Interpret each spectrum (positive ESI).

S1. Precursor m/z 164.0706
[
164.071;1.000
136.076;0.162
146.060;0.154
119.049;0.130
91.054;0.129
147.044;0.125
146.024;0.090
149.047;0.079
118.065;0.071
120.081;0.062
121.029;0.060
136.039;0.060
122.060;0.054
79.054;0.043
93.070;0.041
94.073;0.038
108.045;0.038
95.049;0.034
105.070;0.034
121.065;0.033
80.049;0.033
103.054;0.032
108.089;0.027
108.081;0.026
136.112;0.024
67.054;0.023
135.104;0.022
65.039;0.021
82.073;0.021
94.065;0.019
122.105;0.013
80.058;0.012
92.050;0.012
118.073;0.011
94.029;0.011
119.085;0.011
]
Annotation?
The ion is C9H10NO2+. RT = 9 s.
Peak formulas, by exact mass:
- m/z 164.071 precursor
- m/z 149.047 C8H7NO2+•
- m/z 147.044 C9H7O2+ loss of NH3
- m/z 146.060 C9H8NO+ loss of H2O
- m/z 136.076 C8H10NO+ loss of CO
- m/z 136.039 C7H6NO2+ loss of C2H4
- m/z 122.060 C7H8NO+ loss of C2H2O
- m/z 121.065 C8H9O+ loss of HNCO
- m/z 121.029 C7H5O2+ loss of C2H5N
- m/z 120.081 C8H10N+ loss of CO2
- m/z 119.049 C8H7O+ loss of CH3NO
- m/z 118.065 C8H8N+ loss of CH2O2
- m/z 108.081 C7H10N+ loss of C2O2
- m/z 108.045 C6H6NO+ loss of C3H4O
- m/z 105.070 C8H9+ loss of CHNO2
- m/z 103.054 C8H7+ loss of CH3NO2
- m/z 95.049 C6H7O+ loss of C3H3NO
- m/z 94.065 C6H8N+ loss of C3H2O2
- m/z 94.029 C5H4NO+ loss of C4H6O
- m/z 93.070 C7H9+ loss of C2HNO2
- m/z 92.050 C6H6N+ loss of C3H4O2
- m/z 91.054 C7H7+ loss of C2H3NO2
- m/z 80.049 C5H6N+ loss of C4H4O2
- m/z 79.054 C6H7+ loss of C3H3NO2
- m/z 67.054 C5H7+ loss of C4H3NO2
- m/z 65.039 C5H5+ loss of C4H5NO2

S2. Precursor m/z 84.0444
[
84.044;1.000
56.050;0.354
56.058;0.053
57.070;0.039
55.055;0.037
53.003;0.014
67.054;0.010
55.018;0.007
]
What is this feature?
The ion is C4H6NO+. May be an in-source fragment. RT = 8 s.
Peak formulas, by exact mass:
- m/z 84.044 precursor
- m/z 56.050 C3H6N+ loss of CO
- m/z 53.003 C3HO+ loss of CH5N

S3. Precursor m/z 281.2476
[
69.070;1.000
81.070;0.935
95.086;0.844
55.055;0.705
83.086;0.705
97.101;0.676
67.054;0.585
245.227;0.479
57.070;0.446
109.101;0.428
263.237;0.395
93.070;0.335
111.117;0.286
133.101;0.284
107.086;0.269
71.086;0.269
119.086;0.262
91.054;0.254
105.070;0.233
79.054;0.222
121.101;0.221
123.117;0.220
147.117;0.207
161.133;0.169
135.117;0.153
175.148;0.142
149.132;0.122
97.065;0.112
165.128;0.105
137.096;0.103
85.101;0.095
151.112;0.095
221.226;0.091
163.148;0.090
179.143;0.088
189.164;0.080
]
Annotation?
C18H32O2, seen as [M+H]+: FA 18:2. Double-bond position and branching are not determined. RT = 10 s.
Peak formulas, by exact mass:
- m/z 263.237 C18H31O+ loss of H2O
- m/z 245.227 C18H29+ loss of 2 H2O
- m/z 221.226 C16H29+ loss of C2H4O2
- m/z 179.143 C12H19O+
- m/z 165.128 C11H17O+
- m/z 163.148 C12H19+
- m/z 151.112 C10H15O+
- m/z 149.132 C11H17+
- m/z 147.117 C11H15+
- m/z 135.117 C10H15+
- m/z 133.101 C10H13+
- m/z 123.117 C9H15+
- m/z 121.101 C9H13+
- m/z 119.086 C9H11+
- m/z 111.117 C8H15+
- m/z 109.101 C8H13+
- m/z 107.086 C8H11+
- m/z 105.070 C8H9+
- m/z 97.101 C7H13+
- m/z 97.065 C6H9O+
- m/z 95.086 C7H11+
- m/z 93.070 C7H9+
- m/z 91.054 C7H7+
- m/z 85.101 C6H13+
- m/z 83.086 C6H11+
- m/z 81.070 C6H9+
- m/z 79.054 C6H7+
- m/z 71.086 C5H11+
- m/z 69.070 C5H9+
- m/z 67.054 C5H7+
- m/z 57.070 C4H9+
- m/z 55.055 C4H7+

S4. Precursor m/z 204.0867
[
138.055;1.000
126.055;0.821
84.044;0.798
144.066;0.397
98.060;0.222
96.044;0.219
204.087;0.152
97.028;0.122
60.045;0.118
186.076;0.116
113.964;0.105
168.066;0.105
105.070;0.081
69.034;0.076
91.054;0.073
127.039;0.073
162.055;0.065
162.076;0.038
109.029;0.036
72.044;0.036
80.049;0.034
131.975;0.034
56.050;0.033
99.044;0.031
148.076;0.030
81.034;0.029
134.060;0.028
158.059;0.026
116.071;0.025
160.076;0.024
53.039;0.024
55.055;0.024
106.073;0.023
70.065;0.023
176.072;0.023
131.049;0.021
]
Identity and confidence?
Putatively N-acetylglucosamine (C8H15NO6, [M+H-H2O]+): CC(O)=NC1C(O)OC(CO)C(O)C1O Ambiguous: N-Acetyl-D-Mannosamine (CC(=O)NC(C=O)C(O)C(O)C(O)CO) fits too. RT = 7 s.
Peak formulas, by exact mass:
- m/z 204.087 precursor
- m/z 186.076 C8H12NO4+ loss of H2O
- m/z 168.066 C8H10NO3+ loss of 2 H2O
- m/z 162.076 C6H12NO4+ loss of C2H2O
- m/z 144.066 C6H10NO3+ loss of C2H4O2
- m/z 138.055 C7H8NO2+ loss of CH6O3
- m/z 127.039 C6H7O3+ loss of C2H7NO2
- m/z 126.055 C6H8NO2+ loss of C2H6O3
- m/z 109.029 C6H5O2+ loss of C2H9NO3
- m/z 99.044 C5H7O2+
- m/z 98.060 C5H8NO+
- m/z 97.028 C5H5O2+
- m/z 96.044 C5H6NO+
- m/z 84.044 C4H6NO+
- m/z 81.034 C5H5O+
- m/z 80.049 C5H6N+
- m/z 72.044 C3H6NO+
- m/z 70.065 C4H8N+
- m/z 69.034 C4H5O+
- m/z 60.045 C2H6NO+
- m/z 56.050 C3H6N+

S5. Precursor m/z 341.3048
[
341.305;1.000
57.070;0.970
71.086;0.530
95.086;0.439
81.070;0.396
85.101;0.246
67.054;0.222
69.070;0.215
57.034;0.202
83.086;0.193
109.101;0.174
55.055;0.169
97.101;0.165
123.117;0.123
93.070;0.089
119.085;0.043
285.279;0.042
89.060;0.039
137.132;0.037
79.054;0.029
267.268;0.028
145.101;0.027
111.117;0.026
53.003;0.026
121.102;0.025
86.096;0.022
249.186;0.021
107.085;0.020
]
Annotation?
The ion is C21H41O3+. RT = 7 s.
Peak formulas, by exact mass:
- m/z 341.305 precursor
- m/z 285.279 C18H37O2+ loss of C3H4O
- m/z 123.117 C9H15+
- m/z 119.085 C9H11+
- m/z 109.101 C8H13+
- m/z 97.101 C7H13+
- m/z 95.086 C7H11+
- m/z 93.070 C7H9+
- m/z 85.101 C6H13+
- m/z 83.086 C6H11+
- m/z 81.070 C6H9+
- m/z 71.086 C5H11+
- m/z 69.070 C5H9+
- m/z 67.054 C5H7+
- m/z 57.070 C4H9+
- m/z 57.034 C3H5O+
- m/z 55.055 C4H7+

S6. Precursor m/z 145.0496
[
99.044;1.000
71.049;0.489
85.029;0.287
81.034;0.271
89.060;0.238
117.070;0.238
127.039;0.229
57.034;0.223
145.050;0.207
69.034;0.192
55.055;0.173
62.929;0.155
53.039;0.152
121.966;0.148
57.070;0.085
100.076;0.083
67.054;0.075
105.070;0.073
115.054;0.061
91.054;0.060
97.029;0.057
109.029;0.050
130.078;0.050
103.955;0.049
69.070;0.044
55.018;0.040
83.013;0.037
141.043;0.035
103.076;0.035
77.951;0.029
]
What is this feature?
The ion is C6H9O4+. RT = 8 s.
Peak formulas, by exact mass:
- m/z 145.050 precursor
- m/z 127.039 C6H7O3+ loss of H2O
- m/z 109.029 C6H5O2+ loss of 2 H2O
- m/z 99.044 C5H7O2+ loss of CH2O2
- m/z 97.029 C5H5O2+ loss of CH4O2
- m/z 89.060 C4H9O2+ loss of C2O2
- m/z 85.029 C4H5O2+ loss of C2H4O2
- m/z 81.034 C5H5O+ loss of CH2O2 + H2O
- m/z 71.049 C4H7O+ loss of C2H2O3
- m/z 69.034 C4H5O+ loss of C2H4O3
- m/z 67.054 C5H7+ loss of CH2O4
- m/z 57.070 C4H9+ loss of C2O4
- m/z 57.034 C3H5O+ loss of C3H4O3
- m/z 55.055 C4H7+ loss of C2H2O4
- m/z 53.039 C4H5+ loss of C2H4O4

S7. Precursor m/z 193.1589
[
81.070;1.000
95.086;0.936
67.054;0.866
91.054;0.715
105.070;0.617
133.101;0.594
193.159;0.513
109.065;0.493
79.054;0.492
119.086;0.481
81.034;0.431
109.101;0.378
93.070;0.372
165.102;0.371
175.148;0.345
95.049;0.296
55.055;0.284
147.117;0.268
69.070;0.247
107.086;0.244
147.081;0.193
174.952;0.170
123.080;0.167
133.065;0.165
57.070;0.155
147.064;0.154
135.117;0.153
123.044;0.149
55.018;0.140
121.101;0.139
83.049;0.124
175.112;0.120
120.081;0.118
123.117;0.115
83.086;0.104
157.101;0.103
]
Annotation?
Ion C13H21O+; neutral C13H20O, RDBE 4; structure open. RT = 8 s.
Peak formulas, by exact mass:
- m/z 193.159 precursor
- m/z 175.148 C13H19+ loss of H2O
- m/z 147.117 C11H15+ loss of C2H6O
- m/z 135.117 C10H15+ loss of C3H6O
- m/z 133.101 C10H13+ loss of C3H8O
- m/z 123.117 C9H15+ loss of C4H6O
- m/z 123.080 C8H11O+ loss of C5H10
- m/z 121.101 C9H13+ loss of C4H8O
- m/z 119.086 C9H11+ loss of C4H10O
- m/z 109.101 C8H13+ loss of C5H8O
- m/z 109.065 C7H9O+ loss of C6H12
- m/z 107.086 C8H11+ loss of C5H10O
- m/z 105.070 C8H9+ loss of C5H12O
- m/z 95.086 C7H11+ loss of C6H10O
- m/z 95.049 C6H7O+ loss of C7H14
- m/z 93.070 C7H9+
- m/z 91.054 C7H7+
- m/z 83.086 C6H11+
- m/z 83.049 C5H7O+
- m/z 81.070 C6H9+
- m/z 81.034 C5H5O+
- m/z 79.054 C6H7+
- m/z 69.070 C5H9+
- m/z 67.054 C5H7+
- m/z 57.070 C4H9+
- m/z 55.055 C4H7+
- m/z 55.018 C3H3O+

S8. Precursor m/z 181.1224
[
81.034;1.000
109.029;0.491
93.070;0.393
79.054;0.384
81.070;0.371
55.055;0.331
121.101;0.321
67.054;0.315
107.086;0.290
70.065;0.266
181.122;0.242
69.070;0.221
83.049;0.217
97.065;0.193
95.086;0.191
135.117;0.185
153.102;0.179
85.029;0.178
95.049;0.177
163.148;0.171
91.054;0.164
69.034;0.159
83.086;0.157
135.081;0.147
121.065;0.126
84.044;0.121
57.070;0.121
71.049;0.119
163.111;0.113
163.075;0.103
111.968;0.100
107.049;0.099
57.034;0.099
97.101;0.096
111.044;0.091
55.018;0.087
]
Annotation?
Formula only (level 4): ion C11H17O2+; adduct uncertain. RT = 7 s.
Peak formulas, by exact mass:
- m/z 181.122 precursor
- m/z 163.111 C11H15O+ loss of H2O
- m/z 135.117 C10H15+ loss of CH2O2
- m/z 135.081 C9H11O+ loss of C2H6O
- m/z 121.101 C9H13+ loss of C2H4O2
- m/z 121.065 C8H9O+ loss of C3H8O
- m/z 111.044 C6H7O2+ loss of C5H10
- m/z 109.029 C6H5O2+ loss of C5H12
- m/z 107.086 C8H11+ loss of C3H6O2
- m/z 107.049 C7H7O+ loss of C4H10O
- m/z 97.101 C7H13+ loss of C4H4O2
- m/z 97.065 C6H9O+ loss of C5H8O
- m/z 95.086 C7H11+ loss of C4H6O2
- m/z 95.049 C6H7O+ loss of C5H10O
- m/z 93.070 C7H9+ loss of C4H8O2
- m/z 91.054 C7H7+ loss of C4H10O2
- m/z 85.029 C4H5O2+ loss of C7H12
- m/z 83.086 C6H11+ loss of C5H6O2
- m/z 83.049 C5H7O+ loss of C6H10O
- m/z 81.070 C6H9+
- m/z 81.034 C5H5O+
- m/z 79.054 C6H7+
- m/z 71.049 C4H7O+
- m/z 69.070 C5H9+
- m/z 69.034 C4H5O+
- m/z 67.054 C5H7+
- m/z 57.070 C4H9+
- m/z 57.034 C3H5O+
- m/z 55.055 C4H7+
- m/z 55.018 C3H3O+

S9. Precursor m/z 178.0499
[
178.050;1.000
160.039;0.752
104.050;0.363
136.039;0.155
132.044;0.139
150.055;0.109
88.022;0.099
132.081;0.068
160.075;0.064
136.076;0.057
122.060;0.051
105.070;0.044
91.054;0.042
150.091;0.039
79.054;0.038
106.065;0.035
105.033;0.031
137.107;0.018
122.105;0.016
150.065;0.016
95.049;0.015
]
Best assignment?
The ion is C9H8NO3+. RT = 6 s.
Peak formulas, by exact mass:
- m/z 178.050 precursor
- m/z 160.039 C9H6NO2+ loss of H2O
- m/z 150.055 C8H8NO2+ loss of CO
- m/z 136.039 C7H6NO2+ loss of C2H2O
- m/z 132.044 C8H6NO+ loss of CH2O2
- m/z 122.060 C7H8NO+ loss of C2O2
- m/z 106.065 C7H8N+ loss of C2O3
- m/z 105.033 C7H5O+ loss of C2H3NO2
- m/z 104.050 C7H6N+ loss of C2H2O3
- m/z 91.054 C7H7+ loss of C2HNO3
- m/z 79.054 C6H7+ loss of C3HNO3

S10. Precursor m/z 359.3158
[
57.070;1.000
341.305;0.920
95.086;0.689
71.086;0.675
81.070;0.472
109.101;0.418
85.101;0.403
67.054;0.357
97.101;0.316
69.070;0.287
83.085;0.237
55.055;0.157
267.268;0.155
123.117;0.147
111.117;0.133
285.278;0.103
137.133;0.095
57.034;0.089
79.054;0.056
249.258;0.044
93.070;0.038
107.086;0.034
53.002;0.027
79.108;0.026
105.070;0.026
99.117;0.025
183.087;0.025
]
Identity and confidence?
C21H43O4+; most likely C21H42O4 as [M+H]+. No structure assigned. RT = 6 s.
Peak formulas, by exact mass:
- m/z 341.305 C21H41O3+ loss of H2O
- m/z 285.278 C18H37O2+ loss of C3H6O2
- m/z 267.268 C18H35O+ loss of C3H8O3
- m/z 249.258 C18H33+
- m/z 137.133 C10H17+
- m/z 123.117 C9H15+
- m/z 111.117 C8H15+
- m/z 109.101 C8H13+
- m/z 97.101 C7H13+
- m/z 95.086 C7H11+
- m/z 85.101 C6H13+
- m/z 83.085 C6H11+
- m/z 81.070 C6H9+
- m/z 79.054 C6H7+
- m/z 71.086 C5H11+
- m/z 69.070 C5H9+
- m/z 67.054 C5H7+
- m/z 57.070 C4H9+
- m/z 57.034 C3H5O+
- m/z 55.055 C4H7+

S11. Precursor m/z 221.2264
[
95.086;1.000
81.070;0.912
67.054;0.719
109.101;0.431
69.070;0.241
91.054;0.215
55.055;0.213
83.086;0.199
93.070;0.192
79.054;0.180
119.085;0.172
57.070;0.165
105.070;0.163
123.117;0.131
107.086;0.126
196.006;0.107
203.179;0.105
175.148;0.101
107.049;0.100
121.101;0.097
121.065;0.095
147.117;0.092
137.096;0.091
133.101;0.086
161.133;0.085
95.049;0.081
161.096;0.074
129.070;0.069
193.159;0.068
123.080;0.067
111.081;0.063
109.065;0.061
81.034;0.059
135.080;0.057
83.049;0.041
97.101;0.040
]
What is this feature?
The ion is C16H29+. RT = 7 s.
Peak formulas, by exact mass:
- m/z 123.117 C9H15+ loss of C7H14
- m/z 121.101 C9H13+
- m/z 109.101 C8H13+
- m/z 107.086 C8H11+
- m/z 95.086 C7H11+
- m/z 93.070 C7H9+
- m/z 83.086 C6H11+
- m/z 81.070 C6H9+
- m/z 79.054 C6H7+
- m/z 69.070 C5H9+
- m/z 67.054 C5H7+
- m/z 57.070 C4H9+
- m/z 55.055 C4H7+

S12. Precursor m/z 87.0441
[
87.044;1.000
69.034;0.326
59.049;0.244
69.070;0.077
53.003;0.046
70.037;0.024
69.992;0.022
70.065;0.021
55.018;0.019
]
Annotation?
The ion is C4H7O2+. RT = 8 s.
Peak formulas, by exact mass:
- m/z 87.044 precursor
- m/z 69.034 C4H5O+ loss of H2O
- m/z 59.049 C3H7O+ loss of CO
- m/z 55.018 C3H3O+ loss of CH4O
- m/z 53.003 C3HO+ loss of CH6O

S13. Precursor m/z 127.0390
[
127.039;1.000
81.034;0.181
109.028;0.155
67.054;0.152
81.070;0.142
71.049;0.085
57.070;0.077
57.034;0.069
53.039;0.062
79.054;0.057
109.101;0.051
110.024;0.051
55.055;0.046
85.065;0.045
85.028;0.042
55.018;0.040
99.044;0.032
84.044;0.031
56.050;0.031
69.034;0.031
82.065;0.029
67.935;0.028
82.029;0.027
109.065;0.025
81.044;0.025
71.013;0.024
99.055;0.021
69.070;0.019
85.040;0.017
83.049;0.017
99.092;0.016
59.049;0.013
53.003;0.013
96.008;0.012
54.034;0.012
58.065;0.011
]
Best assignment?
The ion is C6H7O3+. RT = 8 s.
Peak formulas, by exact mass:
- m/z 127.039 precursor
- m/z 109.028 C6H5O2+ loss of H2O
- m/z 99.044 C5H7O2+ loss of CO
- m/z 85.028 C4H5O2+ loss of C2H2O
- m/z 83.049 C5H7O+ loss of CO2
- m/z 81.034 C5H5O+ loss of CH2O2
- m/z 71.049 C4H7O+ loss of C2O2
- m/z 71.013 C3H3O2+ loss of C3H4O
- m/z 69.034 C4H5O+ loss of C2H2O2
- m/z 57.034 C3H5O+ loss of C3H2O2
- m/z 55.055 C4H7+ loss of C2O3
- m/z 55.018 C3H3O+ loss of C3H4O2
- m/z 53.039 C4H5+ loss of C2H2O3
- m/z 53.003 C3HO+ loss of C3H6O2

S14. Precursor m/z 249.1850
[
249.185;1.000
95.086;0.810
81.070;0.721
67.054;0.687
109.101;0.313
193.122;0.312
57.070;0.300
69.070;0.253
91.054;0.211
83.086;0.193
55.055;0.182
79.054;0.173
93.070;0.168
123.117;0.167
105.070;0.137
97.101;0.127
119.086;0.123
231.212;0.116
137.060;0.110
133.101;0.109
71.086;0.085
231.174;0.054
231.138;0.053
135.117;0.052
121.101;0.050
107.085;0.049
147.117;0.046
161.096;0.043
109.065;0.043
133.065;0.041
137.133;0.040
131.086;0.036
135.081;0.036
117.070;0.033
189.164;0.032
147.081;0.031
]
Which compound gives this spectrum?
The ion is C16H25O2+. RT = 11 s.
Peak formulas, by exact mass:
- m/z 249.185 precursor
- m/z 231.174 C16H23O+ loss of H2O
- m/z 193.122 C12H17O2+ loss of C4H8
- m/z 161.096 C11H13O+ loss of C5H12O
- m/z 147.117 C11H15+
- m/z 137.133 C10H17+
- m/z 137.060 C8H9O2+
- m/z 135.117 C10H15+
- m/z 135.081 C9H11O+
- m/z 133.101 C10H13+
- m/z 133.065 C9H9O+
- m/z 131.086 C10H11+
- m/z 123.117 C9H15+
- m/z 121.101 C9H13+
- m/z 119.086 C9H11+
- m/z 117.070 C9H9+
- m/z 109.101 C8H13+
- m/z 109.065 C7H9O+
- m/z 107.085 C8H11+
- m/z 105.070 C8H9+
- m/z 97.101 C7H13+
- m/z 95.086 C7H11+
- m/z 93.070 C7H9+
- m/z 91.054 C7H7+
- m/z 83.086 C6H11+
- m/z 81.070 C6H9+
- m/z 79.054 C6H7+
- m/z 71.086 C5H11+
- m/z 69.070 C5H9+
- m/z 67.054 C5H7+
- m/z 57.070 C4H9+
- m/z 55.055 C4H7+

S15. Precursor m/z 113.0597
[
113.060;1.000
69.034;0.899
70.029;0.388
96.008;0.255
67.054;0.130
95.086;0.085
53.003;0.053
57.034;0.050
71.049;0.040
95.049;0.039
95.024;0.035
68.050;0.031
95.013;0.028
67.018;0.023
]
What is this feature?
The ion is C6H9O2+. RT = 11 s.
Chance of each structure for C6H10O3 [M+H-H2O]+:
- 0.30 (Hydroxyethyl)methacrylate, C=C(C)C(=O)OCCO
- 0.70 something else
Peak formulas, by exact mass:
- m/z 113.060 precursor
- m/z 95.049 C6H7O+ loss of H2O
- m/z 71.049 C4H7O+ loss of C2H2O
- m/z 69.034 C4H5O+ loss of C2H4O
- m/z 67.054 C5H7+ loss of CH2O2
- m/z 57.034 C3H5O+ loss of C3H4O
- m/z 53.003 C3HO+ loss of C3H8O

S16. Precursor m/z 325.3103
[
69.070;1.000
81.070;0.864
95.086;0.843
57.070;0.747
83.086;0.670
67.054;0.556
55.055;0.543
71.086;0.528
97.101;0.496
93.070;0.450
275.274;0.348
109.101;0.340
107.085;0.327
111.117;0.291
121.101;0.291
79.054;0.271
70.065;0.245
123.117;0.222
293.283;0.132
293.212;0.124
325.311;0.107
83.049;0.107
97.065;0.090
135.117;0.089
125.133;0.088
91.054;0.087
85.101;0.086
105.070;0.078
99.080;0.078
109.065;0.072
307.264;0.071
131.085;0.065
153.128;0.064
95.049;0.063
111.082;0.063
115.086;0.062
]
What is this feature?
C21H41O2+ fits the precursor and fragments; [M+H]+ of C21H40O2. Structure not assigned. RT = 9 s.
Peak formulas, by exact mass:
- m/z 325.311 precursor
- m/z 293.283 C20H37O+ loss of CH4O
- m/z 275.274 C20H35+ loss of CH6O2
- m/z 153.128 C10H17O+
- m/z 135.117 C10H15+
- m/z 125.133 C9H17+
- m/z 123.117 C9H15+
- m/z 121.101 C9H13+
- m/z 111.117 C8H15+
- m/z 109.101 C8H13+
- m/z 109.065 C7H9O+
- m/z 107.085 C8H11+
- m/z 105.070 C8H9+
- m/z 99.080 C6H11O+
- m/z 97.101 C7H13+
- m/z 97.065 C6H9O+
- m/z 95.086 C7H11+
- m/z 95.049 C6H7O+
- m/z 93.070 C7H9+
- m/z 91.054 C7H7+
- m/z 85.101 C6H13+
- m/z 83.086 C6H11+
- m/z 83.049 C5H7O+
- m/z 81.070 C6H9+
- m/z 79.054 C6H7+
- m/z 71.086 C5H11+
- m/z 69.070 C5H9+
- m/z 67.054 C5H7+
- m/z 57.070 C4H9+
- m/z 55.055 C4H7+

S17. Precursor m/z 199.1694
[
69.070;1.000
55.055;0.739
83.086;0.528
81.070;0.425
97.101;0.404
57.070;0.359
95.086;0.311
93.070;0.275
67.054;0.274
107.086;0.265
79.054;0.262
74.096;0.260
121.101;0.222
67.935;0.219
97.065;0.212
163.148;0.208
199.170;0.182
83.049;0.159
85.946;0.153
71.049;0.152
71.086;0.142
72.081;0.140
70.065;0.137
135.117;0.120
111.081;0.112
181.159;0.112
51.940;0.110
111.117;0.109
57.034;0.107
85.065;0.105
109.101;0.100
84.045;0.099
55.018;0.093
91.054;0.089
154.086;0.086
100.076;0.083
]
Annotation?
Formula only (level 4): ion C12H23O2+; adduct uncertain. RT = 5 s.
Peak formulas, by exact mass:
- m/z 199.170 precursor
- m/z 181.159 C12H21O+ loss of H2O
- m/z 163.148 C12H19+ loss of 2 H2O
- m/z 135.117 C10H15+ loss of C2H8O2
- m/z 121.101 C9H13+ loss of C3H10O2
- m/z 111.117 C8H15+ loss of C4H8O2
- m/z 111.081 C7H11O+ loss of C5H12O
- m/z 109.101 C8H13+ loss of C4H10O2
- m/z 107.086 C8H11+ loss of C4H12O2
- m/z 97.101 C7H13+
- m/z 97.065 C6H9O+
- m/z 95.086 C7H11+
- m/z 93.070 C7H9+
- m/z 91.054 C7H7+
- m/z 85.065 C5H9O+
- m/z 83.086 C6H11+
- m/z 83.049 C5H7O+
- m/z 81.070 C6H9+
- m/z 79.054 C6H7+
- m/z 71.086 C5H11+
- m/z 71.049 C4H7O+
- m/z 69.070 C5H9+
- m/z 67.054 C5H7+
- m/z 57.070 C4H9+
- m/z 57.034 C3H5O+
- m/z 55.055 C4H7+
- m/z 55.018 C3H3O+

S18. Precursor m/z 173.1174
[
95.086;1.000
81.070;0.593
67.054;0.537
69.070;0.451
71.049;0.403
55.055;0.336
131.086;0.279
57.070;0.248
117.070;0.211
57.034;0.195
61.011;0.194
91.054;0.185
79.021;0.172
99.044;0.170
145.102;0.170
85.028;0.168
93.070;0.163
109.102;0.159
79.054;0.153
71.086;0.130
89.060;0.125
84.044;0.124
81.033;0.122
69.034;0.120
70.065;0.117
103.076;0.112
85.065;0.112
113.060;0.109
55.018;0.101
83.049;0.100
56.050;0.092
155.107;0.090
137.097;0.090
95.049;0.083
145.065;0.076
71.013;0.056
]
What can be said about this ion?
Formula only (level 4): ion C9H17O3+; adduct uncertain. RT = 11 s.
Peak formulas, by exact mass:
- m/z 155.107 C9H15O2+ loss of H2O
- m/z 137.097 C9H13O+ loss of 2 H2O
- m/z 113.060 C6H9O2+ loss of C3H8O
- m/z 109.102 C8H13+ loss of CH2O2 + H2O
- m/z 103.076 C5H11O2+ loss of C4H6O
- m/z 99.044 C5H7O2+ loss of C4H10O
- m/z 95.086 C7H11+ loss of C2H6O3
- m/z 95.049 C6H7O+ loss of C3H10O2
- m/z 93.070 C7H9+ loss of C2H8O3
- m/z 91.054 C7H7+ loss of C2H10O3
- m/z 89.060 C4H9O2+ loss of C5H8O
- m/z 85.065 C5H9O+ loss of C4H8O2
- m/z 85.028 C4H5O2+ loss of C5H12O
- m/z 83.049 C5H7O+ loss of C4H10O2
- m/z 81.070 C6H9+ loss of C3H8O3
- m/z 81.033 C5H5O+ loss of C4H12O2
- m/z 79.054 C6H7+ loss of C3H10O3
- m/z 71.086 C5H11+
- m/z 71.049 C4H7O+
- m/z 71.013 C3H3O2+
- m/z 69.070 C5H9+
- m/z 69.034 C4H5O+
- m/z 67.054 C5H7+
- m/z 57.070 C4H9+
- m/z 57.034 C3H5O+
- m/z 55.055 C4H7+
- m/z 55.018 C3H3O+

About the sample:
Species: Mus musculus
Mass spectrometer: Q Exactive
Study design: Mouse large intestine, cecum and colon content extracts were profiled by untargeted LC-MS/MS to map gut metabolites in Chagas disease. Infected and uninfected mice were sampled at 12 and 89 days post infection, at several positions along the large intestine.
Run details: treatment: uninfected control; material: colon contents; time: 89 days post infection; method: reverse phase C8, positive ESI, Q Exactive Plus, ddMS2
Project: Mice GIMap Large-Intestine Positive
